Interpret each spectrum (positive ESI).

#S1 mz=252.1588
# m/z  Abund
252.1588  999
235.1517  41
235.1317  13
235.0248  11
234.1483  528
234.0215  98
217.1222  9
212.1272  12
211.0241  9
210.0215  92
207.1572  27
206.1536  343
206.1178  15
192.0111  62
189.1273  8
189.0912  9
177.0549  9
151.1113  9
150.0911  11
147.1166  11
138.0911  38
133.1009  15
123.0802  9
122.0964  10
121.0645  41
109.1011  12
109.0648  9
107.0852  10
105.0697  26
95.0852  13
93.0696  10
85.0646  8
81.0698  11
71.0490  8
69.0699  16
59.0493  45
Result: Ion formula C14H22NO3+; adduct and structure open. tR 3.3 min.
Peak formulas, by exact mass: 252.1588 = C14H22NO3+ precursor; 234.1483 = C14H20NO2+; 206.1536 = C13H20NO+; 138.0911 = C8H12NO+; 121.0645 = C8H9O+; 105.0697 = C8H9+; 59.0493 = C3H7O+

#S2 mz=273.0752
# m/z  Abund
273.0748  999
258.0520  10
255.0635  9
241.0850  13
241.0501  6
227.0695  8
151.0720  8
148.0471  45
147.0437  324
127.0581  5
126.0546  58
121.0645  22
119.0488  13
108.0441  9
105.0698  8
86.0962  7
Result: Ion formula C15H13O5+; adduct and structure open. Class: Cinnamic acids and derivatives. tR 3.3 min.
Peak formulas, by exact mass: 273.0748 = C15H13O5+ precursor; 147.0437 = C9H7O2+; 121.0645 = C8H9O+
Possible structures for C15H12O5 [M+H]+ (probability): 4-coumaroyltriacetic acid lactone, O=C(C=Cc1ccc(O)cc1)Cc1cc(O)cc(=O)o1 0.11; naringenin, O=C1CC(c2ccc(O)cc2)Oc2cc(O)cc(O)c21 0.04; Cc1occc(=O)c1OC(=O)C=Cc1ccc(O)cc1 0.04; something else 0.81

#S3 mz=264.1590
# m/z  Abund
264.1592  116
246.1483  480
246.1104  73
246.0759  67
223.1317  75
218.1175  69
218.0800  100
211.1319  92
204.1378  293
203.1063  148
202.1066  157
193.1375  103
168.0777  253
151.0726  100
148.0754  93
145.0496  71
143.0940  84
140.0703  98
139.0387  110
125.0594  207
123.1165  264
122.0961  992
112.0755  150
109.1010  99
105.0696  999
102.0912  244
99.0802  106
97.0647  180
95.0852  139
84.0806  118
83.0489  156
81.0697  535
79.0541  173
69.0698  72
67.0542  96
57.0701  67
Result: Ion formula C15H22NO3+; adduct and structure open. tR 3.3 min.
Peak formulas, by exact mass: 264.1592 = C15H22NO3+ precursor; 246.1483 = C15H20NO2+; 223.1317 = C13H19O3+; 218.1175 = C13H16NO2+; 211.1319 = C12H19O3+; 204.1378 = C13H18NO+; 203.1063 = C13H15O2+; 168.0777 = C9H12O3+•; 148.0754 = C9H10NO+; 140.0703 = C7H10NO2+; 139.0387 = C7H7O3+; 125.0594 = C7H9O2+; 123.1165 = C9H15+; 122.0961 = C8H12N+; 112.0755 = C6H10NO+; 109.1010 = C8H13+; 105.0696 = C8H9+; 102.0912 = C5H12NO+; 99.0802 = C6H11O+; 97.0647 = C6H9O+; 95.0852 = C7H11+; 84.0806 = C5H10N+; 83.0489 = C5H7O+; 81.0697 = C6H9+; 79.0541 = C6H7+; 69.0698 = C5H9+; 67.0542 = C5H7+; 57.0701 = C4H9+

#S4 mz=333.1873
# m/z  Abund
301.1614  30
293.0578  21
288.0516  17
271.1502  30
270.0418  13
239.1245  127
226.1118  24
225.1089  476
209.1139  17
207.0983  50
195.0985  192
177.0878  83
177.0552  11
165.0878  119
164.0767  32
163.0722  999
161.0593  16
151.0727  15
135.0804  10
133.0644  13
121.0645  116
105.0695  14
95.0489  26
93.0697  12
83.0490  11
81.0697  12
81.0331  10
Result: Ion C12H25N6O5+, likely [M+H]+ of C12H24N6O5; structure open. tR 3.3 min.
Peak formulas, by exact mass: 239.1245 = C9H15N6O2+; 177.0878 = C7H9N6+; 165.0878 = C6H9N6+; 163.0722 = C6H7N6+; 121.0645 = C8H9O+
Possible structures for C12H24N6O5 [M+H]+ (probability): COCN(COC)c1nc(NCO)nc(N(COC)COC)n1 0.47; COCNc1nc(N(CO)COC)nc(N(COC)COC)n1 0.30; something else 0.23

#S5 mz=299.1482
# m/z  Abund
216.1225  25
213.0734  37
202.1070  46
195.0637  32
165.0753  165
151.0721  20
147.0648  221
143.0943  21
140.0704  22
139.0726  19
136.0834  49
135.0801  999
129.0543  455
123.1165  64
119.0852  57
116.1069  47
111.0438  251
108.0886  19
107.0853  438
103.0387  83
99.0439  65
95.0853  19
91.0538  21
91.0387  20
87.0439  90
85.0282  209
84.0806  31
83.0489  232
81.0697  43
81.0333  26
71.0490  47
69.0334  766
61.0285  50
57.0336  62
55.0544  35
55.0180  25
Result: Ion C15H23O6+, likely [M+H]+ of C15H22O6; structure open. tR 3.3 min.
Peak formulas, by exact mass: 165.0753 = C6H13O5+; 147.0648 = C6H11O4+; 135.0801 = C9H11O+; 129.0543 = C6H9O3+; 123.1165 = C9H15+; 119.0852 = C9H11+; 111.0438 = C6H7O2+; 107.0853 = C8H11+; 103.0387 = C4H7O3+; 99.0439 = C5H7O2+; 87.0439 = C4H7O2+; 85.0282 = C4H5O2+; 83.0489 = C5H7O+; 81.0697 = C6H9+; 71.0490 = C4H7O+; 69.0334 = C4H5O+; 61.0285 = C2H5O2+; 57.0336 = C3H5O+
Possible structures for C15H22O6 [M+H]+ (probability): Cc1ccc(C2OCC(O)C(C(O)C(O)CO)O2)cc1C 0.14; Cc1ccc(C2OC(CO)C(O)C(C(O)CO)O2)cc1C 0.11; Cc1ccc(C2OCC(O)C(C(O)C(O)CO)O2)c(C)c1 0.05; something else 0.70

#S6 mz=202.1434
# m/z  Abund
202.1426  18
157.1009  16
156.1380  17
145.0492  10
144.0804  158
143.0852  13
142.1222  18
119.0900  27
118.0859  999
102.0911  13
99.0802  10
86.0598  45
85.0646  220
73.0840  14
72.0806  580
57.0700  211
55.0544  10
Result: Ion C10H20NO3+, likely [M+H]+ of C10H19NO3; structure open. Class: Carboxylic acids and derivatives. tR 3.4 min.
Peak formulas, by exact mass: 202.1426 = C10H20NO3+ precursor; 118.0859 = C5H12NO2+; 86.0598 = C4H8NO+; 85.0646 = C5H9O+; 72.0806 = C4H10N+; 57.0700 = C4H9+
Possible structures for C10H19NO3 [M+H]+ (probability): 3-methyl-2-(2-methylbutanoylamino)butanoic acid, CCC(C)C(=O)NC(C(=O)O)C(C)C (in silico) 0.07; CC(C)CC(=O)NC(C(=O)O)C(C)C 0.04; something else 0.89

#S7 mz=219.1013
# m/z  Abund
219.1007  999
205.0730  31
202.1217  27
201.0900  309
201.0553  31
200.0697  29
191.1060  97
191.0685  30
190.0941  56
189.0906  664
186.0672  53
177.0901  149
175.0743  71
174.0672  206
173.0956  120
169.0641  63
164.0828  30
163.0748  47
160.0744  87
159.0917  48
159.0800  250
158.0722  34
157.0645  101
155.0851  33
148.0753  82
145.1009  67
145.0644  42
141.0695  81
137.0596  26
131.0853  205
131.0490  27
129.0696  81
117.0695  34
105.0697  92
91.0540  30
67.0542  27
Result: Ion formula C13H15O3+; adduct and structure open. tR 3.4 min.
Peak formulas, by exact mass: 219.1007 = C13H15O3+ precursor; 201.0900 = C13H13O2+; 191.1060 = C12H15O2+; 189.0906 = C12H13O2+; 177.0901 = C11H13O2+; 175.0743 = C11H11O2+; 174.0672 = C11H10O2+•; 173.0956 = C12H13O+; 169.0641 = C12H9O+; 163.0748 = C10H11O2+; 159.0800 = C11H11O+; 157.0645 = C11H9O+; 155.0851 = C12H11+; 145.1009 = C11H13+; 145.0644 = C10H9O+; 141.0695 = C11H9+; 131.0853 = C10H11+; 131.0490 = C9H7O+; 129.0696 = C10H9+; 117.0695 = C9H9+; 105.0697 = C8H9+; 91.0540 = C7H7+; 67.0542 = C5H7+

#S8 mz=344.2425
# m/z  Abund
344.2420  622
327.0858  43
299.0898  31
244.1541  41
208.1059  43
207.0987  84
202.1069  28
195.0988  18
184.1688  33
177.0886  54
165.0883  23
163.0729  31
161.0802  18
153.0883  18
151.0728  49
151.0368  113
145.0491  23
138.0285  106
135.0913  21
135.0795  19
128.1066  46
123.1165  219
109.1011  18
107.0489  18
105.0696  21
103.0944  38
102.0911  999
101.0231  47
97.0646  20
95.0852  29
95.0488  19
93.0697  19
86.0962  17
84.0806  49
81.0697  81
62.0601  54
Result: Ion C18H34NO5+, likely [M+H]+ of C18H33NO5; structure open. tR 3.4 min.
Peak formulas, by exact mass: 344.2420 = C18H34NO5+ precursor; 244.1541 = C12H22NO4+; 128.1066 = C7H14NO+; 123.1165 = C9H15+; 102.0911 = C5H12NO+; 101.0231 = C4H5O3+; 84.0806 = C5H10N+; 81.0697 = C6H9+; 62.0601 = C2H8NO+
Possible structures for C18H33NO5 [M+H]+ (probability): CCCOC(=O)CCC(=O)OC1CC(C)(C)N(CCO)C(C)(C)C1 (in silico) 0.07; CC(C)OC(=O)CCC(=O)OC1CC(C)(C)N(CCO)C(C)(C)C1 (in silico) 0.04; something else 0.89

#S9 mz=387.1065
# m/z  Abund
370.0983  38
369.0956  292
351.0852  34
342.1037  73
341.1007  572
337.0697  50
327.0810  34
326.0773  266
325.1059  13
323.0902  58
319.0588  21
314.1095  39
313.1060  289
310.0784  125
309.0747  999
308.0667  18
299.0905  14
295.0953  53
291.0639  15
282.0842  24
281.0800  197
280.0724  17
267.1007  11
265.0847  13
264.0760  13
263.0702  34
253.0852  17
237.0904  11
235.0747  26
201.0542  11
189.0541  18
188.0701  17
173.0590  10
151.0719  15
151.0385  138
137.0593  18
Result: Ion C20H19O8+, likely [M+H]+ of C20H18O8; structure open. tR 3.4 min.
Peak formulas, by exact mass: 369.0956 = C20H17O7+; 341.1007 = C19H17O6+; 337.0697 = C19H13O6+; 326.0773 = C18H14O6+•; 323.0902 = C19H15O5+; 313.1060 = C18H17O5+; 309.0747 = C18H13O5+; 295.0953 = C18H15O4+; 281.0800 = C17H13O4+; 151.0385 = C8H7O3+

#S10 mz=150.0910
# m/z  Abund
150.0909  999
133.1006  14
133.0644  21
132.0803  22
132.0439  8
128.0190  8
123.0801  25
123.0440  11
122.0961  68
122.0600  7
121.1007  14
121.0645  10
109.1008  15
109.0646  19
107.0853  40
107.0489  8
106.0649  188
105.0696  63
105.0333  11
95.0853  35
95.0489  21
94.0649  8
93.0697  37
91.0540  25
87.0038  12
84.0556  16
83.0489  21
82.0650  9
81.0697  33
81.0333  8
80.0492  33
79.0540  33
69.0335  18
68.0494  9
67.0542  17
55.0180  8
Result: Ion formula C9H12NO+; adduct and structure open. tR 3.5 min.
Peak formulas, by exact mass: 150.0909 = C9H12NO+ precursor; 133.0644 = C9H9O+; 132.0803 = C9H10N+; 123.0801 = C8H11O+; 122.0961 = C8H12N+; 121.0645 = C8H9O+; 109.0646 = C7H9O+; 107.0853 = C8H11+; 107.0489 = C7H7O+; 106.0649 = C7H8N+; 105.0696 = C8H9+; 105.0333 = C7H5O+; 95.0853 = C7H11+; 95.0489 = C6H7O+; 94.0649 = C6H8N+; 93.0697 = C7H9+; 91.0540 = C7H7+; 83.0489 = C5H7O+; 82.0650 = C5H8N+; 81.0697 = C6H9+; 81.0333 = C5H5O+; 80.0492 = C5H6N+; 79.0540 = C6H7+; 69.0335 = C4H5O+; 68.0494 = C4H6N+; 67.0542 = C5H7+; 55.0180 = C3H3O+

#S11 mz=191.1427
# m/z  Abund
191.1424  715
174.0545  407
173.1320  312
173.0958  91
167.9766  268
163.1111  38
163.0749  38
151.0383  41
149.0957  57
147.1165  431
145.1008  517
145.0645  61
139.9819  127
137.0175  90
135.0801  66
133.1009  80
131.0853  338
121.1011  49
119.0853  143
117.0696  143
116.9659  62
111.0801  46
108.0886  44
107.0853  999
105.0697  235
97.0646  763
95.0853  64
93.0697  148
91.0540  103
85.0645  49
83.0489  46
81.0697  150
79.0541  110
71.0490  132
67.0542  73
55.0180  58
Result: Ion formula C13H19O+; adduct and structure open. tR 3.5 min.
Peak formulas, by exact mass: 191.1424 = C13H19O+ precursor; 173.1320 = C13H17+; 149.0957 = C10H13O+; 147.1165 = C11H15+; 145.1008 = C11H13+; 135.0801 = C9H11O+; 133.1009 = C10H13+; 131.0853 = C10H11+; 119.0853 = C9H11+; 117.0696 = C9H9+; 111.0801 = C7H11O+; 107.0853 = C8H11+; 105.0697 = C8H9+; 97.0646 = C6H9O+; 95.0853 = C7H11+; 93.0697 = C7H9+; 91.0540 = C7H7+; 85.0645 = C5H9O+; 83.0489 = C5H7O+; 81.0697 = C6H9+; 79.0541 = C6H7+; 71.0490 = C4H7O+; 67.0542 = C5H7+; 55.0180 = C3H3O+

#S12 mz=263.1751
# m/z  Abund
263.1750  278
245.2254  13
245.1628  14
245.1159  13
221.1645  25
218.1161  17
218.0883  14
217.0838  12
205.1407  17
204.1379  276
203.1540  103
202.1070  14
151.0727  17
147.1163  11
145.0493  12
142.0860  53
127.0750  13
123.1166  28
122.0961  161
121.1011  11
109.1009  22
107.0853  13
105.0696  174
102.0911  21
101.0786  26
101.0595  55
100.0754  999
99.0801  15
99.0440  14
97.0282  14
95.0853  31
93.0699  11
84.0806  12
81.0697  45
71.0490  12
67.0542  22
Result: Ion C15H23N2O2+, likely [M+H]+ of C15H22N2O2; structure open. Class: Benzene and substituted derivatives. tR 3.5 min.
Peak formulas, by exact mass: 263.1750 = C15H23N2O2+ precursor; 204.1379 = C13H18NO+; 203.1540 = C13H19N2+; 142.0860 = C7H12NO2+; 122.0961 = C8H12N+; 105.0696 = C8H9+; 101.0595 = C5H9O2+; 100.0754 = C5H10NO+; 81.0697 = C6H9+
Possible structures for C15H22N2O2 [M+H]+ (probability): CC(=O)NCCCCC(=O)NCCc1ccccc1 (in silico) 0.20; something else 0.80

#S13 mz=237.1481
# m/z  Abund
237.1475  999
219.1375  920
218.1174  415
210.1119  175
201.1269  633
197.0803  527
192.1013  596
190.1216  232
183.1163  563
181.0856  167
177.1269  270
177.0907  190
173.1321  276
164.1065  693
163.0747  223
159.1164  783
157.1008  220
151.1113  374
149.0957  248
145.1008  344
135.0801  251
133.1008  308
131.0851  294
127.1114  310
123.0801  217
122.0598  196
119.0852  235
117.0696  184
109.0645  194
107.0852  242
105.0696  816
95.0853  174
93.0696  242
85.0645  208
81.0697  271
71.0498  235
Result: Ion formula C14H21O3+; adduct and structure open. tR 3.5 min.
Peak formulas, by exact mass: 237.1475 = C14H21O3+ precursor; 219.1375 = C14H19O2+; 201.1269 = C14H17O+; 183.1163 = C14H15+; 181.0856 = C10H13O3+; 177.1269 = C12H17O+; 177.0907 = C11H13O2+; 173.1321 = C13H17+; 163.0747 = C10H11O2+; 159.1164 = C12H15+; 157.1008 = C12H13+; 151.1113 = C10H15O+; 149.0957 = C10H13O+; 145.1008 = C11H13+; 135.0801 = C9H11O+; 133.1008 = C10H13+; 131.0851 = C10H11+; 127.1114 = C8H15O+; 123.0801 = C8H11O+; 119.0852 = C9H11+; 117.0696 = C9H9+; 109.0645 = C7H9O+; 107.0852 = C8H11+; 105.0696 = C8H9+; 95.0853 = C7H11+; 93.0696 = C7H9+; 85.0645 = C5H9O+; 81.0697 = C6H9+; 71.0498 = C4H7O+

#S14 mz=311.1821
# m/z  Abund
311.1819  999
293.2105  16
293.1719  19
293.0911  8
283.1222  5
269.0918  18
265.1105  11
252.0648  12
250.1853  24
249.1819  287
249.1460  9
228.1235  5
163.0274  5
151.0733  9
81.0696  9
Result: Ion C15H28NaO5+, likely [M+Na]+ of C15H28O5; structure open. tR 3.5 min.
Peak formulas, by exact mass: 311.1819 = C15H28NaO5+ precursor; 293.1719 = C15H26NaO4+; 249.1819 = C14H26NaO2+
Possible structures for C15H28O5 [M+Na]+ (probability): 3-hydroxypentadecanedioic acid, O=C(O)CCCCCCCCCCCC(O)CC(=O)O 0.18; something else 0.82

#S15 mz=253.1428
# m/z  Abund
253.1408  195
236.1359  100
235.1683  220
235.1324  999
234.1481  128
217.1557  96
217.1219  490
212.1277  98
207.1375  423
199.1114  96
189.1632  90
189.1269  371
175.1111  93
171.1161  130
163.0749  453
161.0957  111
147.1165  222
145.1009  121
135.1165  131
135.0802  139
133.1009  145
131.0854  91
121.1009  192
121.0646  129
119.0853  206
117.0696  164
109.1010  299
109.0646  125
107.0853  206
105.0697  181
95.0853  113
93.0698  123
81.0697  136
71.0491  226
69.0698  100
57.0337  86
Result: Ion C14H21O4+, likely [M+H]+ of C14H20O4; structure open. tR 3.5 min.
Peak formulas, by exact mass: 253.1408 = C14H21O4+ precursor; 235.1324 = C14H19O3+; 217.1219 = C14H17O2+; 207.1375 = C13H19O2+; 199.1114 = C14H15O+; 189.1269 = C13H17O+; 175.1111 = C12H15O+; 171.1161 = C13H15+; 163.0749 = C10H11O2+; 161.0957 = C11H13O+; 147.1165 = C11H15+; 145.1009 = C11H13+; 135.1165 = C10H15+; 135.0802 = C9H11O+; 133.1009 = C10H13+; 131.0854 = C10H11+; 121.0646 = C8H9O+; 119.0853 = C9H11+; 117.0696 = C9H9+; 109.1010 = C8H13+; 109.0646 = C7H9O+; 107.0853 = C8H11+; 105.0697 = C8H9+; 95.0853 = C7H11+; 93.0698 = C7H9+; 81.0697 = C6H9+; 71.0491 = C4H7O+; 69.0698 = C5H9+; 57.0337 = C3H5O+

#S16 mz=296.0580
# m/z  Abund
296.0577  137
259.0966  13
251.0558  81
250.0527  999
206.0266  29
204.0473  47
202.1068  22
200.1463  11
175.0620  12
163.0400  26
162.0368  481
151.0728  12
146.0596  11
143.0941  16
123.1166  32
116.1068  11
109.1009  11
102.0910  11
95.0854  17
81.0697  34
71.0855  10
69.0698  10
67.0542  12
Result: Ion C13H14NO5S+, likely [M+H]+ of C13H13NO5S; structure open. Class: Indoles and derivatives. tR 3.5 min.
Peak formulas, by exact mass: 296.0577 = C13H14NO5S+ precursor; 250.0527 = C12H12NO3S+; 204.0473 = C11H10NOS+; 162.0368 = C9H8NS+
Possible structures for C13H13NO5S [M+H]+ (probability): O=C(O)Cc1c(SCC(O)C(=O)O)[nH]c2ccccc12 (in silico) 0.15; something else 0.85

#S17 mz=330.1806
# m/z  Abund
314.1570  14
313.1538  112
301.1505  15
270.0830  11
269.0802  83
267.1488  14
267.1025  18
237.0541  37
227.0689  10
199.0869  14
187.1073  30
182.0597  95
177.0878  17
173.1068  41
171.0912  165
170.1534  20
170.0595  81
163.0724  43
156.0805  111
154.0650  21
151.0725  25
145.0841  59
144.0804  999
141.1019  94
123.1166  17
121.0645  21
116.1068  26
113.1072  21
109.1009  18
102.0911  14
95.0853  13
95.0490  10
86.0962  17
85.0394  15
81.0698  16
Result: Ion C18H24N3O3+, likely [M+H]+ of C18H23N3O3; structure open. Class: Carboxylic acids and derivatives. tR 3.5 min.
Peak formulas, by exact mass: 313.1538 = C18H21N2O3+; 182.0597 = C12H8NO+; 173.1068 = C11H13N2+; 171.0912 = C11H11N2+; 170.0595 = C11H8NO+; 156.0805 = C11H10N+; 144.0804 = C10H10N+; 141.1019 = C7H13N2O+
Possible structures for C18H23N3O3 [M+H]+ (probability): CC(C)CC(NC(=O)C1Cc2c([nH]c3ccccc23)CN1)C(=O)O (in silico) 0.10; CCC(C)C(NC(=O)C1Cc2c([nH]c3ccccc23)CN1)C(=O)O (in silico) 0.03; something else 0.87

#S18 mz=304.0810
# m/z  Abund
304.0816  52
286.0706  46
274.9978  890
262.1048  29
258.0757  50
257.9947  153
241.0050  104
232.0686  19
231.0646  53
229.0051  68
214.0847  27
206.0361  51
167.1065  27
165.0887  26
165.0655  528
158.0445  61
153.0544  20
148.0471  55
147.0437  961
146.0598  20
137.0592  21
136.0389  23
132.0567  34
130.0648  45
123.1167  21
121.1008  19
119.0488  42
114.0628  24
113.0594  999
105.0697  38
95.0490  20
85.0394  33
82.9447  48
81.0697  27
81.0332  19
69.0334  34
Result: Ion formula C15H14NO6+; adduct and structure open. tR 3.5 min.
Peak formulas, by exact mass: 304.0816 = C15H14NO6+ precursor; 286.0706 = C15H12NO5+; 258.0757 = C14H12NO4+; 231.0646 = C13H11O4+; 158.0445 = C6H8NO4+; 147.0437 = C9H7O2+; 130.0648 = C9H8N+; 119.0488 = C8H7O+; 113.0594 = C6H9O2+

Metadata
Species: Alternaria
Instrument: Q Exactive
Method: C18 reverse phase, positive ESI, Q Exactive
Time: 3 weeks
Material: fungal culture extract
Extract: ethyl acetate
Study: Chemical and Genetic Fungal Diversity
